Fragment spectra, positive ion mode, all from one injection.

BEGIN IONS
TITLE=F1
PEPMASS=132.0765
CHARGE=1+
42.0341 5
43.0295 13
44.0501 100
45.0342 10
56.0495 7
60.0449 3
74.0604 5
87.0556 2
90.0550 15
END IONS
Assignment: [M+H]+, C4H9N3O2, CN(CC(=O)O)C(=N)N, Creatine [level 2].
Annotated peaks: 42.0341: C2H4N+ (loss of C2H6N2O2); 44.0501: C2H6N+ (loss of C2H4N2O2); 87.0556: C3H7N2O+ (loss of CH3NO); 90.0550: C3H8NO2+ (loss of CH2N2)

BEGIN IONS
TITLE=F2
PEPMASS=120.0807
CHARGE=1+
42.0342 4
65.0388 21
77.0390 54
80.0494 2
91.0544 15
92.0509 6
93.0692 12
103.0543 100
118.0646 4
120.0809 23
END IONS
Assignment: Ion formula C8H10N+; adduct and structure open.
Annotated peaks: 65.0388: C5H5+ (loss of C3H5N); 77.0390: C6H5+ (loss of C2H5N); 91.0544: C7H7+ (loss of CH3N); 93.0692: C7H9+ (loss of HCN); 103.0543: C8H7+ (loss of NH3); 120.0809: precursor

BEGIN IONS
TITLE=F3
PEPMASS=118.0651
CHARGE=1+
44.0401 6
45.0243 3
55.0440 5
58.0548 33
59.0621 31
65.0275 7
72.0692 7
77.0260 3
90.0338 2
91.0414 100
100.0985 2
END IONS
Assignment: Ion formula C8H8N+; adduct and structure open.
Annotated peaks: 91.0414: C6H5N+•

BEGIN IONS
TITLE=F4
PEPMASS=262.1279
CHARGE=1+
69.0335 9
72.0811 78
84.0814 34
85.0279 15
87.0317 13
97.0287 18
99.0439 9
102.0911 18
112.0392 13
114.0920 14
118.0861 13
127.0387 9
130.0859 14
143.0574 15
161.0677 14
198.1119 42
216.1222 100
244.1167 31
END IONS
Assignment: Ion formula C11H20NO6+; adduct and structure open. Likely class: Carboxylic acids and derivatives.
Annotated peaks: 69.0335: C4H5O+; 72.0811: C4H10N+; 84.0814: C5H10N+; 85.0279: C4H5O2+; 97.0287: C5H5O2+; 99.0439: C5H7O2+; 102.0911: C5H12NO+; 112.0392: C5H6NO2+; 114.0920: C6H12NO+; 118.0861: C5H12NO2+; 127.0387: C6H7O3+; 130.0859: C6H12NO2+; 198.1119: C10H16NO3+ (loss of CH2O2 + H2O); 216.1222: C10H18NO4+ (loss of CH2O2); 244.1167: C11H18NO5+ (loss of H2O)

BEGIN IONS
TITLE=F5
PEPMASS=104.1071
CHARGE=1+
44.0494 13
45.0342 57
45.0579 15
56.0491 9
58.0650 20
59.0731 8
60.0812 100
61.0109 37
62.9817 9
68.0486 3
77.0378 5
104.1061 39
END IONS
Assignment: [M]+ of Choline (C5H14NO); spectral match. C[N+](C)(C)CCO.
Annotated peaks: 44.0494: C2H6N+ (loss of C3H8O); 45.0342: C2H5O+ (loss of C3H9N); 58.0650: C3H8N+ dimethyliminium; 60.0812: C3H10N+ protonated trimethylamine; 104.1061: precursor

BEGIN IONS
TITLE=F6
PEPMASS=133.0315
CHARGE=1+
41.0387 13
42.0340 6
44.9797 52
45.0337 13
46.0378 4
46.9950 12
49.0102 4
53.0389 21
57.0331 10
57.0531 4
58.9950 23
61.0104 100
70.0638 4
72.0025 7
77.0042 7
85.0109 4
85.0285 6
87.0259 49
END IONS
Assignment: Ion C5H9O2S+, likely [M+H]+ of C5H8O2S; structure open.
Chance of each structure for C5H8O2S [M+H]+: 3-methylsulfanyloxolan-2-one, CSC1CCOC1=O, p=23%; not listed, p=77%
Annotated peaks: 41.0387: C3H5+ (loss of C2H4O2S); 44.9797: CHS+ (loss of C4H8O2); 45.0337: C2H5O+ (loss of C3H4OS); 46.9950: CH3S+ (loss of C4H6O2); 53.0389: C4H5+ (loss of CH4O2S); 57.0331: C3H5O+ (loss of C2H4OS); 58.9950: C2H3S+ (loss of C3H6O2); 61.0104: C2H5S+ (loss of C3H4O2); 77.0042: C2H5OS+ (loss of C3H4O); 85.0285: C4H5O2+ (loss of CH4S); 87.0259: C4H7S+ (loss of CH2O2)

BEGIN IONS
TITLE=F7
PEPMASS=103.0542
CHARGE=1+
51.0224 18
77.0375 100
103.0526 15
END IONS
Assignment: Ion formula C8H7+; adduct and structure open.
Annotated peaks: 51.0224: C4H3+ (loss of C4H4); 77.0375: C6H5+ (loss of C2H2)

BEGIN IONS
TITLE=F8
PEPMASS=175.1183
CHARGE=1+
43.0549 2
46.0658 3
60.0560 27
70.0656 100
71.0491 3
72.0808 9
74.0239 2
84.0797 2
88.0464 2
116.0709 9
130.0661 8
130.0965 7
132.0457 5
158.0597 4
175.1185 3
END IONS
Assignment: C6H14N4O2, [M+H]+: Arginine or an isomer (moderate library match). N=C(N)NCCCC(N)C(=O)O. Compound class: Carboxylic acids and derivatives.
Annotated peaks: 70.0656: C4H8N+; 71.0491: C4H7O+; 72.0808: C4H10N+; 116.0709: C5H10NO2+ (loss of CH5N3); 130.0965: C5H12N3O+ (loss of CH3NO); 175.1185: precursor

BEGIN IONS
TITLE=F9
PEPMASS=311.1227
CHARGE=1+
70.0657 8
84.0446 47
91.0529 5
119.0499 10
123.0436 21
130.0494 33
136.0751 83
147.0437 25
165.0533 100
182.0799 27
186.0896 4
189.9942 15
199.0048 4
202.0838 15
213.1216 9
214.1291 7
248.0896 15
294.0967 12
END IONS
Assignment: C14H18N2O6, [M+H]+: Glutamyltyrosine or an isomer (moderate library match). C(Cc1ccc(O)cc1)(NC(=O)CCC(N)C(=O)O)C(=O)O. Compound class: Organic acids and derivatives > Carboxylic acids and derivatives.
Annotated peaks: 84.0446: C4H6NO+; 91.0529: C7H7+; 119.0499: C8H7O+; 123.0436: C7H7O2+; 130.0494: C5H8NO3+; 136.0751: C8H10NO+; 147.0437: C9H7O2+; 165.0533: C9H9O3+; 182.0799: C9H12NO3+; 248.0896: C13H14NO4+ (loss of CH5NO2); 294.0967: C14H16NO6+ (loss of NH3)

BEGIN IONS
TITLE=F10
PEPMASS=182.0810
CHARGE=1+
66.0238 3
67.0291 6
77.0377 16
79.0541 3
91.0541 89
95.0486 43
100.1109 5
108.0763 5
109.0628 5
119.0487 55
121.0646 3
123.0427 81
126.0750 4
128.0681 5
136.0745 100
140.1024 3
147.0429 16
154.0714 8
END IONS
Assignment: Tyrosine, C9H11NO3, [M+H]+, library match (level 2). SMILES NC(Cc1ccc(O)cc1)C(=O)O.
Annotated peaks: 91.0541: C7H7+ benzyl/tropylium; 95.0486: C6H7O+ from *c1ccc(O)cc1; 119.0487: C8H7O+ (loss of CH5NO2); 123.0427: C7H7O2+ (loss of C2H5NO); 136.0745: C8H10NO+ tyrosine immonium; 147.0429: C9H7O2+ (loss of H2O + NH3)

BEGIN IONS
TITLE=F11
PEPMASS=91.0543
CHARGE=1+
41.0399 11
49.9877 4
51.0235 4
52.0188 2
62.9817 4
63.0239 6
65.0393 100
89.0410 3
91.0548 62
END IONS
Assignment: Ion formula C7H7+; adduct and structure open.
Annotated peaks: 51.0235: C4H3+ (loss of C3H4); 63.0239: C5H3+ (loss of C2H4); 65.0393: C5H5+ (loss of C2H2); 91.0548: precursor

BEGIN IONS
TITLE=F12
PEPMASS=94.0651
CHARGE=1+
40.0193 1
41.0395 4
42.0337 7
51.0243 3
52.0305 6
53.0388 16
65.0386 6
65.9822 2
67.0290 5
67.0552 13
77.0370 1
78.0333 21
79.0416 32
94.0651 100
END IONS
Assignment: Ion formula C6H8N+; adduct and structure open. Likely class: Pyridines and derivatives.
Annotated peaks: 41.0395: C3H5+ (loss of C3H3N); 42.0337: C2H4N+ (loss of C4H4); 53.0388: C4H5+ (loss of C2H3N); 65.0386: C5H5+ (loss of CH3N); 67.0552: C5H7+ (loss of HCN); 78.0333: C5H4N+ (loss of CH4); 79.0416: C5H5N+•; 94.0651: precursor

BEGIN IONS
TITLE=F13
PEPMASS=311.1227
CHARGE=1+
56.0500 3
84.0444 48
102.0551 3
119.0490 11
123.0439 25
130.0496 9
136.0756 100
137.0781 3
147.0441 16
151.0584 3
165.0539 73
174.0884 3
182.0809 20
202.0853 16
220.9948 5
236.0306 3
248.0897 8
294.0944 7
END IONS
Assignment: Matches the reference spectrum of Glutamyltyrosine. Formula C14H18N2O6, ion [M+H]+, structure NC(CCC(=O)NC(Cc1ccc(O)cc1)C(=O)O)C(=O)O. (Organic acids and derivatives / Carboxylic acids and derivatives).
Annotated peaks: 84.0444: C4H6NO+; 119.0490: C8H7O+; 123.0439: C7H7O2+; 130.0496: C5H8NO3+ from *C(=O)CCC(N)C(=O)O; 136.0756: C8H10NO+ tyrosine immonium; 147.0441: C9H7O2+; 165.0539: C9H9O3+ from *C(Cc1ccc(O)cc1)C(=O)O; 182.0809: C9H12NO3+ from *NC(Cc1ccc(O)cc1)C(=O)O; 202.0853: C12H12NO2+; 248.0897: C13H14NO4+ (loss of CH5NO2); 294.0944: C14H16NO6+ (loss of NH3)

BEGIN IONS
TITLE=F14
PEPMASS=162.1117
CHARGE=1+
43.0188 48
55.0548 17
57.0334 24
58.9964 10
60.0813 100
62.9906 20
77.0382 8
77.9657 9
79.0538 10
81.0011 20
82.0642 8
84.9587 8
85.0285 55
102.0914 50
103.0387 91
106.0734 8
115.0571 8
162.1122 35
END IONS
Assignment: Ion formula C7H16NO3+; adduct and structure open.
Annotated peaks: 43.0188: C2H3O+; 55.0548: C4H7+; 57.0334: C3H5O+; 60.0813: C3H10N+; 77.0382: C6H5+ (loss of CH11NO3); 79.0538: C6H7+ (loss of CH9NO3); 82.0642: C5H8N+ (loss of C2H8O3); 85.0285: C4H5O2+ (loss of C3H11NO); 102.0914: C5H12NO+ (loss of C2H4O2); 103.0387: C4H7O3+ (loss of C3H9N); 162.1122: precursor

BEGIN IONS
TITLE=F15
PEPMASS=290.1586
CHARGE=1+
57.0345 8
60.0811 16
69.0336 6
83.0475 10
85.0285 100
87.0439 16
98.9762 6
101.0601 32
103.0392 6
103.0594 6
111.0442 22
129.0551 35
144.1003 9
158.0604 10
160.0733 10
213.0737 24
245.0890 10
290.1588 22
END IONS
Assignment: Level 3: CAR 6:1;O2 | C13H23NO6 | [M+H]+.
Annotated peaks: 57.0345: C3H5O+; 60.0811: C3H10N+; 69.0336: C4H5O+; 85.0285: C4H5O2+; 87.0439: C4H7O2+; 101.0601: C5H9O2+; 103.0392: C4H7O3+; 111.0442: C6H7O2+; 129.0551: C6H9O3+; 158.0604: C10H8NO+; 213.0737: C10H13O5+ (loss of C3H11NO); 290.1588: precursor

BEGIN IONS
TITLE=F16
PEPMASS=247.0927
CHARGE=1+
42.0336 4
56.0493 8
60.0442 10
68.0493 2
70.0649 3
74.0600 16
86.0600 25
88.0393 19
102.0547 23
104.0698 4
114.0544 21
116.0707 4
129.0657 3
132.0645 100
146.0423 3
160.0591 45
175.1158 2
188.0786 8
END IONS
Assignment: Ion formula C9H15N2O6+; adduct and structure open. Likely class: Carboxylic acids and derivatives.
Chance of each structure: O=C(O)CN(CO)CCN(CC(=O)O)CC(=O)O as [M+H-H2O]+, p=17%; C=[N+](CCN(CC(=O)O)CC(=O)O)CC(=O)O as [M]+, p=6%; not listed, p=77%
Annotated peaks: 56.0493: C3H6N+; 60.0442: C2H6NO+; 74.0600: C3H8NO+; 86.0600: C4H8NO+; 88.0393: C3H6NO2+; 102.0547: C4H8NO2+; 104.0698: C4H10NO2+; 114.0544: C5H8NO2+; 132.0645: C5H10NO3+; 160.0591: C6H10NO4+ (loss of C3H5NO2)

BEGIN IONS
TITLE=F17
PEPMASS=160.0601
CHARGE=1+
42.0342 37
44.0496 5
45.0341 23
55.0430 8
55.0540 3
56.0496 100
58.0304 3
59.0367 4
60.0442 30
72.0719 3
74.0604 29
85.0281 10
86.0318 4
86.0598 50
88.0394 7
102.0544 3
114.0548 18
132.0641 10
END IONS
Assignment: Ion C6H10NO4+, likely [M+H]+ of C6H9NO4; structure open. Likely class: Carboxylic acids and derivatives.
Chance of each structure: 2-(2-oxomorpholin-4-yl)acetic acid, O=C(O)CN1CCOC(=O)C1 as [M+H]+, p=32%; N-(2-hydroxyethyl)iminodiacetic acid, O=C(O)CN(CCO)CC(=O)O as [M+H-H2O]+, p=23%; 4-(2-hydroxyethyl)morpholine-2,5-dione, O=C1CN(CCO)C(=O)CO1 as [M+H]+, p=7%; not listed, p=38%
Annotated peaks: 42.0342: C2H4N+; 44.0496: C2H6N+; 45.0341: C2H5O+; 56.0496: C3H6N+; 60.0442: C2H6NO+; 74.0604: C3H8NO+ (loss of C3H2O3); 85.0281: C4H5O2+ (loss of C2H5NO2); 86.0598: C4H8NO+ (loss of C2H2O3); 88.0394: C3H6NO2+ (loss of C3H4O2); 114.0548: C5H8NO2+ (loss of CH2O2); 132.0641: C5H10NO3+ (loss of CO)

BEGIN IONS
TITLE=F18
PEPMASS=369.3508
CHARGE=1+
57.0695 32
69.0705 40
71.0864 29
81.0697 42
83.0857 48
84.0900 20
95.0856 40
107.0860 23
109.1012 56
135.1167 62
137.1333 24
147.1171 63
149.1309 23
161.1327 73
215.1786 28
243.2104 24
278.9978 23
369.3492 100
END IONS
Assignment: The ion is best explained as C27H45+.
Annotated peaks: 57.0695: C4H9+; 69.0705: C5H9+; 71.0864: C5H11+; 81.0697: C6H9+; 83.0857: C6H11+; 95.0856: C7H11+; 107.0860: C8H11+; 109.1012: C8H13+; 135.1167: C10H15+; 137.1333: C10H17+; 147.1171: C11H15+; 149.1309: C11H17+; 161.1327: C12H17+; 215.1786: C16H23+; 243.2104: C18H27+; 369.3492: precursor

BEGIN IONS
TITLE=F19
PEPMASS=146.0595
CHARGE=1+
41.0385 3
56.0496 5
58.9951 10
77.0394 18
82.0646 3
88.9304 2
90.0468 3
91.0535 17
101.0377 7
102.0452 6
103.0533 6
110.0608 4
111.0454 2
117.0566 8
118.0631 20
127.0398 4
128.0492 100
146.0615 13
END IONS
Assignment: Ion formula C9H8NO+; adduct and structure open. Likely class: Isoquinolines and derivatives.
Annotated peaks: 77.0394: C6H5+ (loss of C3H3NO); 91.0535: C7H7+ (loss of C2HNO); 101.0377: C8H5+ (loss of CH3NO); 103.0533: C8H7+ (loss of HNCO); 128.0492: C9H6N+ (loss of H2O); 146.0615: precursor

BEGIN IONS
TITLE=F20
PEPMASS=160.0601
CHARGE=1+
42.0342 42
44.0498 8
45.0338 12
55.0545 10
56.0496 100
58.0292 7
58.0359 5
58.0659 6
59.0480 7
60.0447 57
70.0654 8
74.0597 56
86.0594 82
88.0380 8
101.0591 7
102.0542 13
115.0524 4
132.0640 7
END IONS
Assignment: Ion formula C6H10NO4+; adduct and structure open. Likely class: Carboxylic acids and derivatives.
Annotated peaks: 42.0342: C2H4N+; 44.0498: C2H6N+; 45.0338: C2H5O+; 55.0545: C4H7+; 56.0496: C3H6N+; 58.0292: C2H4NO+; 58.0659: C3H8N+; 59.0480: C3H7O+; 60.0447: C2H6NO+; 70.0654: C4H8N+ (loss of C2H2O4); 74.0597: C3H8NO+ (loss of C3H2O3); 86.0594: C4H8NO+ (loss of C2H2O3); 88.0380: C3H6NO2+ (loss of C3H4O2); 101.0591: C5H9O2+ (loss of CHNO2); 102.0542: C4H8NO2+ (loss of C2H2O2); 132.0640: C5H10NO3+ (loss of CO)

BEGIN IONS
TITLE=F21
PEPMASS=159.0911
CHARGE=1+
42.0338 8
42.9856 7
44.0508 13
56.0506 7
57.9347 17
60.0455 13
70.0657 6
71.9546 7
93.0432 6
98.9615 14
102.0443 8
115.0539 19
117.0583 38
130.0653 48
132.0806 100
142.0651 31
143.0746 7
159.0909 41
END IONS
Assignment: Ion C10H11N2+, likely [M+H]+ of C10H10N2; structure open.
Chance of each structure for C10H10N2 [M+H]+: 1,5-Naphthalenediamine, Nc1cccc2c(N)cccc12, p=26%; 1,8-Diaminonaphthalene, Nc1cccc2cccc(N)c12, p=6%; not listed, p=68%
Annotated peaks: 42.0338: C2H4N+; 70.0657: C4H8N+ (loss of C6H3N); 115.0539: C9H7+ (loss of CH4N2); 117.0583: C8H7N+•; 130.0653: C9H8N+ (loss of CH3N); 132.0806: C9H10N+ (loss of HCN); 142.0651: C10H8N+ (loss of NH3); 159.0909: precursor

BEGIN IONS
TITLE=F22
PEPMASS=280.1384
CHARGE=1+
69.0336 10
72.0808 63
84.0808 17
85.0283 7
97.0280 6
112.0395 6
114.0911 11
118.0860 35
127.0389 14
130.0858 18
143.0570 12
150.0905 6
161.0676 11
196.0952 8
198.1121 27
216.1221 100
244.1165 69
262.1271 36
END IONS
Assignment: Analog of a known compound (CC(C)(C)C(N)C(=O)OCC(=O)C(O)C(O)C(O)CO); mass difference -14.0157, -CH2. Likely C11H21NO7, observed as [M+H]+. Most simply one CH2 fewer (demethylated form or lower homolog), position undetermined. The link is tentative.
Annotated peaks: 72.0808: C4H10N+; 84.0808: C5H10N+; 85.0283: C4H5O2+; 97.0280: C5H5O2+; 114.0911: C6H12NO+; 118.0860: C5H12NO2+; 130.0858: C6H12NO2+; 150.0905: C9H12NO+; 196.0952: C10H14NO3+ (loss of CH8O4); 198.1121: C10H16NO3+ (loss of CH6O4); 216.1221: C10H18NO4+ (loss of CH2O2 + H2O); 244.1165: C11H18NO5+ (loss of 2 H2O); 262.1271: C11H20NO6+ (loss of H2O)

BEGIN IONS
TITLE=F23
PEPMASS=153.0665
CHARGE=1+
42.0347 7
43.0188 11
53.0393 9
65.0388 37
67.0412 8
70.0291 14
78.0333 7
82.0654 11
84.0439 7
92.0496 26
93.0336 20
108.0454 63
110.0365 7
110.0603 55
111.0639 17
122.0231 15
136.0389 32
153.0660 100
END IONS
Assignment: Formula C7H8N2O2, ion [M+H]+. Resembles N1-Methyl-2-pyridone-5-carboxamide (Cn1cc(C(=N)O)ccc1=O) but not peak for peak; possibly an isomer. Class: Pyridines and derivatives.
Annotated peaks: 42.0347: C2H4N+; 53.0393: C4H5+; 65.0388: C5H5+ (loss of C2H4N2O2); 70.0291: C3H4NO+ (loss of C4H5NO); 78.0333: C5H4N+ (loss of C2H5NO2); 82.0654: C5H8N+ (loss of C2HNO2); 84.0439: C4H6NO+ (loss of C3H3NO); 92.0496: C6H6N+ (loss of CH3NO2); 108.0454: C6H6NO+ (loss of CH3NO); 110.0603: C6H8NO+ (loss of HNCO); 122.0231: C6H4NO2+ (loss of CH5N); 136.0389: C7H6NO2+ (loss of NH3); 153.0660: precursor

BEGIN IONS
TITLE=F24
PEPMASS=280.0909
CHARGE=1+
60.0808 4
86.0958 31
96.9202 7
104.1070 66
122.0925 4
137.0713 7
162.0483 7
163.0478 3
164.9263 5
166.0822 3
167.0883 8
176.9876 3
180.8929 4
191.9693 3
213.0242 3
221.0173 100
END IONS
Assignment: [M+Na]+ of Glycero-3-phosphocholine (C8H20NO6P); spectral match. O(CC[N+](C)(C)C)P(=O)([O-])OCC(O)CO.
Annotated peaks: 60.0808: C3H10N+ protonated trimethylamine; 86.0958: C5H12N+; 104.1070: C5H14NO+ choline; 221.0173: C5H11NaO6P+ from *CCOP(=O)([O-])OCC(O)CO

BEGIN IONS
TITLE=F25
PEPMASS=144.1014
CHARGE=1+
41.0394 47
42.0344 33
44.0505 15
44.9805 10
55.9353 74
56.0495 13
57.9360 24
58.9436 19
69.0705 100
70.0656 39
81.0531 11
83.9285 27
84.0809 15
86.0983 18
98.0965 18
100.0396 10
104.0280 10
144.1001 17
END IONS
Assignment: Ion formula C7H14NO2+; adduct and structure open.
Annotated peaks: 41.0394: C3H5+; 42.0344: C2H4N+; 44.0505: C2H6N+; 56.0495: C3H6N+ (loss of C4H8O2); 69.0705: C5H9+ (loss of C2H5NO2); 70.0656: C4H8N+ (loss of C3H6O2); 84.0809: C5H10N+ (loss of C2H4O2); 98.0965: C6H12N+ (loss of CH2O2); 100.0396: C4H6NO2+ (loss of C3H8); 144.1001: precursor

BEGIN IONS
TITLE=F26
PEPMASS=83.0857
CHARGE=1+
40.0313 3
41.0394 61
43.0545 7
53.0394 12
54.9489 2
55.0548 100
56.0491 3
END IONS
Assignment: Ion formula C6H11+; adduct and structure open.
Annotated peaks: 41.0394: C3H5+ (loss of C3H6); 43.0545: C3H7+ (loss of C3H4); 53.0394: C4H5+ (loss of C2H6); 55.0548: C4H7+ (loss of C2H4)

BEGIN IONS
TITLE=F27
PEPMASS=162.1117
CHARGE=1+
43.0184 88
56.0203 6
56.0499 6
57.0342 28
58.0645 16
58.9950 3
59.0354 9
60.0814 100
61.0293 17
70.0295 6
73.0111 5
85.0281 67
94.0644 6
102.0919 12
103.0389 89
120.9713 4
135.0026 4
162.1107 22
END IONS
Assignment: Ion formula C7H16NO3+; adduct and structure open.
Annotated peaks: 43.0184: C2H3O+; 56.0499: C3H6N+; 57.0342: C3H5O+; 58.0645: C3H8N+; 60.0814: C3H10N+; 61.0293: C2H5O2+; 70.0295: C3H4NO+ (loss of C4H12O2); 85.0281: C4H5O2+ (loss of C3H11NO); 94.0644: C6H8N+ (loss of CH8O3); 102.0919: C5H12NO+ (loss of C2H4O2); 103.0389: C4H7O3+ (loss of C3H9N); 162.1107: precursor

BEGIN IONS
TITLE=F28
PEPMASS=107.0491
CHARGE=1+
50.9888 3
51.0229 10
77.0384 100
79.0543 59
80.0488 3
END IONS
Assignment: Ion formula C7H7O+; adduct and structure open.
Annotated peaks: 51.0229: C4H3+ (loss of C3H4O); 77.0384: C6H5+ (loss of CH2O); 79.0543: C6H7+ (loss of CO)

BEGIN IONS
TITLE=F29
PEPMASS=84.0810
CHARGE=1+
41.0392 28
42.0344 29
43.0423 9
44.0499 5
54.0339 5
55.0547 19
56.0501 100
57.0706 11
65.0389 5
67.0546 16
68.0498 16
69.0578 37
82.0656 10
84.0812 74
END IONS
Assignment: Ion formula C5H10N+; adduct and structure open.
Annotated peaks: 41.0392: C3H5+ (loss of C2H5N); 42.0344: C2H4N+ (loss of C3H6); 44.0499: C2H6N+ (loss of C3H4); 54.0339: C3H4N+ (loss of C2H6); 55.0547: C4H7+ (loss of CH3N); 56.0501: C3H6N+ (loss of C2H4); 57.0706: C4H9+ (loss of HCN); 67.0546: C5H7+ (loss of NH3); 68.0498: C4H6N+ (loss of CH4); 84.0812: precursor

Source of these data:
Source: Homo sapiens
Acquired on: 6545 Q-TOF LC/MS
Study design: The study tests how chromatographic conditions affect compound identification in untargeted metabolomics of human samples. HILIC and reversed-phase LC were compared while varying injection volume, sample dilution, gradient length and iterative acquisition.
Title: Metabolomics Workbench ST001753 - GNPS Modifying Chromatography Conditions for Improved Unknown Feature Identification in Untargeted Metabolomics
